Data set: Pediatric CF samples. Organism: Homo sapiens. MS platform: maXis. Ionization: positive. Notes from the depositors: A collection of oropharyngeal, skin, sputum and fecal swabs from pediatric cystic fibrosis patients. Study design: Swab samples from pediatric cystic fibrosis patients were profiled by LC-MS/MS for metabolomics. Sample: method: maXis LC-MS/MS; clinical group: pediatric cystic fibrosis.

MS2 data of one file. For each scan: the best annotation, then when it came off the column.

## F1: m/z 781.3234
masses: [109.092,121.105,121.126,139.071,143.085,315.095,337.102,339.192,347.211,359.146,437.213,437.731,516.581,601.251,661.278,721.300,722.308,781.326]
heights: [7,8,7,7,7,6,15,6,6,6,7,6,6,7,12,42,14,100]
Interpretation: Ion formula C36H54NaO17+; adduct and structure open. Retention 5.9 min.
Peak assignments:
  781.326 C36H54NaO17+ (precursor)
  722.308 C34H51NaO15+•
  721.300 C34H50NaO15+ loss of C2H4O2
  661.278 C32H46NaO13+ loss of C4H8O4
  437.213 C21H34NaO8+
  339.192 C20H28NaO3+
  337.102 C18H18NaO5+
  143.085 C11H11+

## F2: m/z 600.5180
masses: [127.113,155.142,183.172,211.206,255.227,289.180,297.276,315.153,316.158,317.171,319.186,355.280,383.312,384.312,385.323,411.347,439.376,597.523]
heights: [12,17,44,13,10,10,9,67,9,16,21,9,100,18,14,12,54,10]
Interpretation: [M+NH4]+ of TG 32:0, C35H66O6 (rule-based lipid annotation). Retention 11.4 min.
Peak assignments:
  439.376 C27H51O4+ loss of C8H19NO2
  411.347 C25H47O4+ loss of C10H23NO2
  384.312 C22H42NO4+
  289.180 C18H25O3+
  211.206 C14H27O+
  155.142 C10H19O+

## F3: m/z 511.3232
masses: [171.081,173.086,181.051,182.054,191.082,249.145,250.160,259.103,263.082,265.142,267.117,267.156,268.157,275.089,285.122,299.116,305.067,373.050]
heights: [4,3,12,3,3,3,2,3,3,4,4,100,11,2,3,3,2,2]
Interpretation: Ion formula C26H48NaO8+; adduct and structure open. Retention 3.7 min.
Peak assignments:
  267.156 C13H24NaO4+
  265.142 C15H21O4+
  171.081 C12H11O+

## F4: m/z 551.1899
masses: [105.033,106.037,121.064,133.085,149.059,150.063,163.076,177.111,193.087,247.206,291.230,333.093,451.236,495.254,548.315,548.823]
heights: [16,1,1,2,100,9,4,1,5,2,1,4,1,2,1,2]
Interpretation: C30H31O10+; most likely C30H30O10 as [M+H]+. No structure assigned. Retention 7.0 min.
Peak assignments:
  149.059 C9H9O2+
  105.033 C7H5O+
Possible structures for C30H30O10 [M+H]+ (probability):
  O=C(OCCOCCOC(=O)c1ccccc1C(=O)OCCOCCOC(=O)c1ccccc1)c1ccccc1 (in silico): 0.22
  something else: 0.78

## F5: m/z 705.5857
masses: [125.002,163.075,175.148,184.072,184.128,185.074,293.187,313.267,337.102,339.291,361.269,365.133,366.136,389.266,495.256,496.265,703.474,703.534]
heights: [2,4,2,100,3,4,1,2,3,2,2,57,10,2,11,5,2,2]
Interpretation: [M+H]+ of SM 34:0;O2, C39H81N2O6P (rule-based lipid annotation). Retention 8.4 min.
Peak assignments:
  184.072 C5H15NO4P+
  163.075 C10H11O2+

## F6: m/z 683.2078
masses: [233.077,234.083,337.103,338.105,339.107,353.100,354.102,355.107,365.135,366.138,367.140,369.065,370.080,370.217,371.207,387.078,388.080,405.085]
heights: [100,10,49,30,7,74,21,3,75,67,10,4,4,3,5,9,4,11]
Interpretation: C36H36NaO12+; most likely C18H18O6 as [2M+Na]+. No structure assigned. Another ion of the same compound would help confirm this. Retention 6.6 min.
Peak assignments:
  365.135 C20H22NaO5+
  337.103 C18H18NaO5+
  233.077 C11H14NaO4+
